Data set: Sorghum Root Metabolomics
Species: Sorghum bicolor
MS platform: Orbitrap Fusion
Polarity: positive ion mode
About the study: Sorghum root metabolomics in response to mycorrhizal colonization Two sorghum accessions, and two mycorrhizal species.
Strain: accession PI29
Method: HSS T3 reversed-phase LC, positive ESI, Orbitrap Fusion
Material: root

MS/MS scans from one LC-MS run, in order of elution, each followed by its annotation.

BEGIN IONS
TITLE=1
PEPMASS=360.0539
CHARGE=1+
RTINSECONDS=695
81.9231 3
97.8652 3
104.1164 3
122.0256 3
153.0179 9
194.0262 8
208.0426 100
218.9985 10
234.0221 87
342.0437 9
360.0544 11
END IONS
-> C17H14NO6S+; most likely C17H13NO6S as [M+H]+. No structure assigned. (p = 0.97).
Peaks:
153.0179 C7H5O4+
194.0262 C9H8NO2S+
208.0426 C10H10NO2S+
234.0221 C11H8NO3S+
360.0544 C17H14NO6S+ (precursor)

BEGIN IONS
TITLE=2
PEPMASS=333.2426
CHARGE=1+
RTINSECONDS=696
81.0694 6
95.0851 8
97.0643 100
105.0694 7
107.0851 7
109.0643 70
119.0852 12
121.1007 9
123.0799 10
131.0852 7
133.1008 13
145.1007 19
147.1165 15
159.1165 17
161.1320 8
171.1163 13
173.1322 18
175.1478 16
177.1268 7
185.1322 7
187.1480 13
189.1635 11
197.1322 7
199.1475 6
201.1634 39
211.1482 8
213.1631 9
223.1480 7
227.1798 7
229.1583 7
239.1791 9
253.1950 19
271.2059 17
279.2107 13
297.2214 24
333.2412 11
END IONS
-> Level 3: related to the [M+H]+ ion of 17alpha-hydroxyprogesterone, CC(=O)C1(O)CCC2C3CC=C4CC(=O)CCC4(C)C3CCC21C, with +H2 (+2.0157 Da). (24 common, 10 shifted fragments) Formula C21H32O3, [M+H]+. Probably two more hydrogens (a reduced form); the site is not known. The formula is firmer than the structure.
Peaks:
81.0694 C6H9+
95.0851 C7H11+
97.0643 C6H9O+
107.0851 C8H11+
109.0643 C7H9O+
119.0852 C9H11+
121.1007 C9H13+
123.0799 C8H11O+
133.1008 C10H13+
145.1007 C11H13+
147.1165 C11H15+
159.1165 C12H15+
161.1320 C12H17+
171.1163 C13H15+
173.1322 C13H17+
175.1478 C13H19+
177.1268 C12H17O+
185.1322 C14H17+
187.1480 C14H19+
189.1635 C14H21+
199.1475 C15H19+
201.1634 C15H21+
213.1631 C16H21+
229.1583 C16H21O+
239.1791 C18H23+ loss of C3H10O3
253.1950 C19H25+ loss of C2H8O3
279.2107 C21H27+ loss of 3 H2O
333.2412 C21H33O3+ (precursor)

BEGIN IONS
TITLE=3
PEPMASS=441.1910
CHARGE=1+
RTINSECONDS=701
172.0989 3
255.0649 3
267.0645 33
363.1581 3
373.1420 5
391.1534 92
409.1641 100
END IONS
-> C25H29O7+; most likely C25H28O7 as [M+H]+. No structure assigned. (p = 0.89).
Peaks:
267.0645 C16H11O4+
373.1420 C24H21O4+ loss of CH8O3
391.1534 C24H23O5+ loss of CH6O2
409.1641 C24H25O6+ loss of CH4O

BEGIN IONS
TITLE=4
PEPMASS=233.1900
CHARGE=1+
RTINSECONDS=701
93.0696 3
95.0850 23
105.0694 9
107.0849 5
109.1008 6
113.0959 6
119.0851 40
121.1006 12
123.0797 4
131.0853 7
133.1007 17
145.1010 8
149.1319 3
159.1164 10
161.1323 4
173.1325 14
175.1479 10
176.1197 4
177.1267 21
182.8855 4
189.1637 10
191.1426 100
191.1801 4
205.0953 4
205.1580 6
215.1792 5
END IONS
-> Ion formula C16H25O+; adduct and structure open. (p = 1.00).
Peaks:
95.0850 C7H11+
105.0694 C8H9+
107.0849 C8H11+
109.1008 C8H13+
113.0959 C7H13O+
119.0851 C9H11+
121.1006 C9H13+
123.0797 C8H11O+
131.0853 C10H11+
133.1007 C10H13+
145.1010 C11H13+ loss of C5H12O
159.1164 C12H15+ loss of C4H10O
161.1323 C12H17+ loss of C4H8O
173.1325 C13H17+ loss of C3H8O
175.1479 C13H19+ loss of C3H6O
177.1267 C12H17O+ loss of C4H8
189.1637 C14H21+ loss of C2H4O
191.1426 C13H19O+ loss of C3H6
205.1580 C14H21O+ loss of C2H4
215.1792 C16H23+ loss of H2O

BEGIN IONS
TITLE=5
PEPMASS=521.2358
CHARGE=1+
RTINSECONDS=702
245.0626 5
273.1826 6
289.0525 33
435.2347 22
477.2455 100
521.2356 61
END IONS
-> C25H38NaO10+; most likely C25H38O10 as [M+Na]+. No structure assigned. (p = 0.98).
Peaks:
245.0626 C8H14NaO7+
289.0525 C9H14NaO9+
435.2347 C22H36NaO7+ loss of C3H2O3
477.2455 C24H38NaO8+ loss of CO2
521.2356 C25H38NaO10+ (precursor)

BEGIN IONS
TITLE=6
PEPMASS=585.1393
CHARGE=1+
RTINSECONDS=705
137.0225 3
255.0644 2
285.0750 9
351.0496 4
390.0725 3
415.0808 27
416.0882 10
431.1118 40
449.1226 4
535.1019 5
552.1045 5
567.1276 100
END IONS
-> C32H25O11+; most likely C32H24O11 as [M+H]+. No structure assigned. (p = 0.71).
Peaks:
285.0750 C16H13O5+
415.0808 C24H15O7+
416.0882 C24H16O7+•
431.1118 C25H19O7+
449.1226 C25H21O8+
535.1019 C31H19O9+ loss of CH6O2
567.1276 C32H23O10+ loss of H2O

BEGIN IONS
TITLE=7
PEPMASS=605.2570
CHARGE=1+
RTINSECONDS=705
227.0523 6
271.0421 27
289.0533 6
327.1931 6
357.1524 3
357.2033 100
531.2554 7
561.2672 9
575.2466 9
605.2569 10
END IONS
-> C29H42NaO12+; most likely C29H42O12 as [M+Na]+. No structure assigned. (p = 0.98).
Peaks:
227.0523 C8H12NaO6+
271.0421 C9H12NaO8+
357.2033 C20H30NaO4+
531.2554 C27H40NaO9+ loss of C2H2O3
605.2569 C29H42NaO12+ (precursor)

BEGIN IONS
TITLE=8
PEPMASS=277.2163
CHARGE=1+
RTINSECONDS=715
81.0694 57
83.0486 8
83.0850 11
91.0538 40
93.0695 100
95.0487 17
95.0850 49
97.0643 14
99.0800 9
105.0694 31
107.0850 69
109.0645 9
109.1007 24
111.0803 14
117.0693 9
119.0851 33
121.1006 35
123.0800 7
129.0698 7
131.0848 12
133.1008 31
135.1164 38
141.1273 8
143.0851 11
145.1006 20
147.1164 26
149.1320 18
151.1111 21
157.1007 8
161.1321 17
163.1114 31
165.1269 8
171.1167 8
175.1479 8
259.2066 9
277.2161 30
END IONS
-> Ion formula C18H29O2+; adduct and structure open. (p = 1.00).
Peaks:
81.0694 C6H9+
83.0486 C5H7O+
83.0850 C6H11+
91.0538 C7H7+
93.0695 C7H9+
95.0487 C6H7O+
95.0850 C7H11+
97.0643 C6H9O+
99.0800 C6H11O+
105.0694 C8H9+
107.0850 C8H11+
109.0645 C7H9O+
109.1007 C8H13+
111.0803 C7H11O+
117.0693 C9H9+
119.0851 C9H11+
121.1006 C9H13+
123.0800 C8H11O+
129.0698 C10H9+
131.0848 C10H11+
133.1008 C10H13+
135.1164 C10H15+
141.1273 C9H17O+
143.0851 C11H11+
145.1006 C11H13+
147.1164 C11H15+
149.1320 C11H17+
151.1111 C10H15O+
161.1321 C12H17+
163.1114 C11H15O+
165.1269 C11H17O+
175.1479 C13H19+
277.2161 C18H29O2+ (precursor)

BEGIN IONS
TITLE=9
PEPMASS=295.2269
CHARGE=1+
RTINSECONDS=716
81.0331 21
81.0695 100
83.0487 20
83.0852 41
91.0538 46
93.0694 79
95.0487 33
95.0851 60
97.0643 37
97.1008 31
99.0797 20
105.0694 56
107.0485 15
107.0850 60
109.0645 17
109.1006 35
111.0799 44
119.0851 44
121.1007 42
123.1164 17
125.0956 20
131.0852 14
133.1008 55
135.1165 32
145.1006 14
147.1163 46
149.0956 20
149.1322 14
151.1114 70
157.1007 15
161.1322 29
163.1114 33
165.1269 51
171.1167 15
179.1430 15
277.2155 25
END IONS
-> Ion formula C18H31O3+; adduct and structure open. Class: Fatty Acyls. (p = 1.00).
Peaks:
81.0331 C5H5O+
81.0695 C6H9+
83.0487 C5H7O+
83.0852 C6H11+
91.0538 C7H7+
93.0694 C7H9+
95.0487 C6H7O+
95.0851 C7H11+
97.0643 C6H9O+
97.1008 C7H13+
99.0797 C6H11O+
105.0694 C8H9+
107.0485 C7H7O+
107.0850 C8H11+
109.0645 C7H9O+
109.1006 C8H13+
111.0799 C7H11O+
119.0851 C9H11+
121.1007 C9H13+
123.1164 C9H15+
125.0956 C8H13O+
131.0852 C10H11+
133.1008 C10H13+
135.1165 C10H15+
145.1006 C11H13+
147.1163 C11H15+
149.0956 C10H13O+
149.1322 C11H17+
151.1114 C10H15O+
157.1007 C12H13+
161.1322 C12H17+
163.1114 C11H15O+
165.1269 C11H17O+
179.1430 C12H19O+
277.2155 C18H29O2+ loss of H2O

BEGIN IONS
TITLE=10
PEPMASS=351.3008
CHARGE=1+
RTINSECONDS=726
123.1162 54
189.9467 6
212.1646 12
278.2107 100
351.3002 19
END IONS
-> C21H39N2O2+; most likely C21H38N2O2 as [M+H]+. No structure assigned. (p = 0.94).
Structure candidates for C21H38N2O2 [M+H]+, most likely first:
CCCCCCCCC1CC(=O)N(C2CC(C)(C)NC(C)(C)C2)C1=O (23%)
CCC1C(=O)N(C2CC(C)(C)NC(C)(C)C2)C(=O)C1C(C)(CC)CC (5%)
CCC(C)(C)CC1C(=O)N(C2CC(C)(C)NC(C)(C)C2)C(=O)C1(C)C (4%)
not listed (68%)
Peaks:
123.1162 C9H15+
212.1646 C12H22NO2+
278.2107 C17H28NO2+ loss of C4H11N
351.3002 C21H39N2O2+ (precursor)

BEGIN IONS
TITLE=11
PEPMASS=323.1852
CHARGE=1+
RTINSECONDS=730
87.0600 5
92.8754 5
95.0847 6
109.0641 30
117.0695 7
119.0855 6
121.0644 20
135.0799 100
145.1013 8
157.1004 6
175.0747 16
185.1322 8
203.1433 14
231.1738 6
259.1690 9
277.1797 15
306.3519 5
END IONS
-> C18H27O5+; most likely C18H26O5 as [M+H]+. No structure assigned. (p = 0.80).
Peaks:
95.0847 C7H11+
109.0641 C7H9O+
117.0695 C9H9+
119.0855 C9H11+
121.0644 C8H9O+
135.0799 C9H11O+
145.1013 C11H13+
157.1004 C12H13+
175.0747 C11H11O2+
185.1322 C14H17+
203.1433 C14H19O+
231.1738 C16H23O+ loss of C2H4O4
259.1690 C17H23O2+ loss of CH2O2 + H2O
277.1797 C17H25O3+ loss of CH2O2

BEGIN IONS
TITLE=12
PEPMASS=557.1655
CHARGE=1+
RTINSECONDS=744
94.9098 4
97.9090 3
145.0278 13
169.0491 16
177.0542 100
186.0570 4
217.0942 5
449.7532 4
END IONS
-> Ion formula C28H29O12+; adduct and structure open. Class: Cinnamic acids and derivatives. (p = 0.91).
Peaks:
145.0278 C9H5O2+
169.0491 C8H9O4+
177.0542 C10H9O3+

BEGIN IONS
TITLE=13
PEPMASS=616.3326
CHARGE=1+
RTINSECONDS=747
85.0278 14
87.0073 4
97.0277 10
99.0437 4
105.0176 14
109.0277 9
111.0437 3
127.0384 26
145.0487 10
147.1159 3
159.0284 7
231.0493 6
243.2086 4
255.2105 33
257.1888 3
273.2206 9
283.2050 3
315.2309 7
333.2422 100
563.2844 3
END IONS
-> C30H50NO12+; most likely C30H46O12 as [M+NH4]+. No structure assigned. Class: Prenol lipids. (p = 0.99).
Peaks:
85.0278 C4H5O2+
97.0277 C5H5O2+
99.0437 C5H7O2+
105.0176 C3H5O4+
109.0277 C6H5O2+
127.0384 C6H7O3+
145.0487 C6H9O4+
159.0284 C6H7O5+
231.0493 C9H11O7+
255.2105 C19H27+
273.2206 C19H29O+
315.2309 C21H31O2+
333.2422 C21H33O3+

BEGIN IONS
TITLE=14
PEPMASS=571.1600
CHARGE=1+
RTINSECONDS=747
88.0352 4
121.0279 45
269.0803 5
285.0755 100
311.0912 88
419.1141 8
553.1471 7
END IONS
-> C32H27O10+; most likely C32H26O10 as [M+H]+. No structure assigned. (p = 0.72).
Peaks:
121.0279 C7H5O2+
269.0803 C16H13O4+
285.0755 C16H13O5+
311.0912 C18H15O5+
553.1471 C32H25O9+ loss of H2O

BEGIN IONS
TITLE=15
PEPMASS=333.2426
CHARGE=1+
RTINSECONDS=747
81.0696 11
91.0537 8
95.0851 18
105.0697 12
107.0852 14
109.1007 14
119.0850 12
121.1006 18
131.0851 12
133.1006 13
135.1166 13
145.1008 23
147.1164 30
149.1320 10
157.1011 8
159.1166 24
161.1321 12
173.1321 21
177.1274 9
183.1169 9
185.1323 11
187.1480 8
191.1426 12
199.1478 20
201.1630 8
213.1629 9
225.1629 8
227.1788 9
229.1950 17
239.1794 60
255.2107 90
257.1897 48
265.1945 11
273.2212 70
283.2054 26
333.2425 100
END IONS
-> Ion formula C21H33O3+; adduct and structure open. (p = 1.00) Possibly an in-source product of 13.
Peaks:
81.0696 C6H9+
91.0537 C7H7+
95.0851 C7H11+
105.0697 C8H9+
107.0852 C8H11+
109.1007 C8H13+
119.0850 C9H11+
121.1006 C9H13+
131.0851 C10H11+
133.1006 C10H13+
135.1166 C10H15+
145.1008 C11H13+
147.1164 C11H15+
149.1320 C11H17+
157.1011 C12H13+
159.1166 C12H15+
161.1321 C12H17+
173.1321 C13H17+
177.1274 C12H17O+
183.1169 C14H15+
185.1323 C14H17+
187.1480 C14H19+
191.1426 C13H19O+
199.1478 C15H19+
201.1630 C15H21+
213.1629 C16H21+
227.1788 C17H23+
229.1950 C17H25+
239.1794 C18H23+ loss of C3H10O3
255.2107 C19H27+ loss of C2H6O3
257.1897 C18H25O+ loss of C3H8O2
265.1945 C20H25+ loss of CH8O3
273.2212 C19H29O+ loss of C2H4O2
283.2054 C20H27O+ loss of CH6O2
333.2425 C21H33O3+ (precursor)

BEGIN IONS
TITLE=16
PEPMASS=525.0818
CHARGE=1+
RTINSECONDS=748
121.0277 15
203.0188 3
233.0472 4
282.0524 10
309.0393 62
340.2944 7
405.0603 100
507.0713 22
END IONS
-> C29H17O10+; most likely C29H16O10 as [M+H]+. No structure assigned. (p = 0.94).
Structure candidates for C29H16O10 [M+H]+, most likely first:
Cc1cc(O)c2c(c1)C(=O)c1c(c(O)cc(O)c1-c1c(O)cc(O)c3c1C(=O)c1cccc(O)c1C3=O)C2=O (in silico) (10%)
Cc1cc(O)c2c(c1)C(=O)c1cc(O)c(-c3c(O)cc4c(c3O)C(=O)c3c(O)cccc3C4=O)c(O)c1C2=O (in silico) (8%)
not listed (82%)
Peaks:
121.0277 C7H5O2+
309.0393 C17H9O6+
405.0603 C22H13O8+

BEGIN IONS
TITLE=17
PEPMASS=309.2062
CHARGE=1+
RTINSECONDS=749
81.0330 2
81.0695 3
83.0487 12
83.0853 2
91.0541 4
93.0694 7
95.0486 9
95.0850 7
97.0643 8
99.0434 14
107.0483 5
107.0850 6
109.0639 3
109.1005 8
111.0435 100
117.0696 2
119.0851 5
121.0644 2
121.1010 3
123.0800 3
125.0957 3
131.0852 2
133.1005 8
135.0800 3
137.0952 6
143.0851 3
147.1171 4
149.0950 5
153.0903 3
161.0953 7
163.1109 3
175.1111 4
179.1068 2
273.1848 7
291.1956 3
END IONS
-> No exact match. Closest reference: FA 18:3;O2 ([M+H-H2O]+ 293.2111), shifted by +15.9949 (+O). (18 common, 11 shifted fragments) Ion formula C18H29O4+. The scaffold is a hypothesis.
Peaks:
81.0330 C5H5O+
81.0695 C6H9+
83.0487 C5H7O+
83.0853 C6H11+
91.0541 C7H7+
93.0694 C7H9+
95.0486 C6H7O+
95.0850 C7H11+
97.0643 C6H9O+
99.0434 C5H7O2+
107.0483 C7H7O+
107.0850 C8H11+
109.0639 C7H9O+
109.1005 C8H13+
111.0435 C6H7O2+
117.0696 C9H9+
119.0851 C9H11+
121.0644 C8H9O+
121.1010 C9H13+
123.0800 C8H11O+
125.0957 C8H13O+
131.0852 C10H11+
133.1005 C10H13+
135.0800 C9H11O+
137.0952 C9H13O+
147.1171 C11H15+
149.0950 C10H13O+
153.0903 C9H13O2+
161.0953 C11H13O+
163.1109 C11H15O+
175.1111 C12H15O+
179.1068 C11H15O2+

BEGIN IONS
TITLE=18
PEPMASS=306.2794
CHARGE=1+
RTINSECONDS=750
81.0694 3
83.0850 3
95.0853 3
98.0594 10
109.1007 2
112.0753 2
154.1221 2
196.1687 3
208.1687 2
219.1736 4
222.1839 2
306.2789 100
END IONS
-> C20H36NO+; most likely C20H35NO as [M+H]+. No structure assigned. (p = 0.95).
Peaks:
81.0694 C6H9+
83.0850 C6H11+
95.0853 C7H11+
98.0594 C5H8NO+
109.1007 C8H13+
112.0753 C6H10NO+
154.1221 C9H16NO+
196.1687 C12H22NO+
208.1687 C13H22NO+ loss of C7H14
219.1736 C15H23O+ loss of C5H13N
222.1839 C14H24NO+ loss of C6H12
306.2789 C20H36NO+ (precursor)
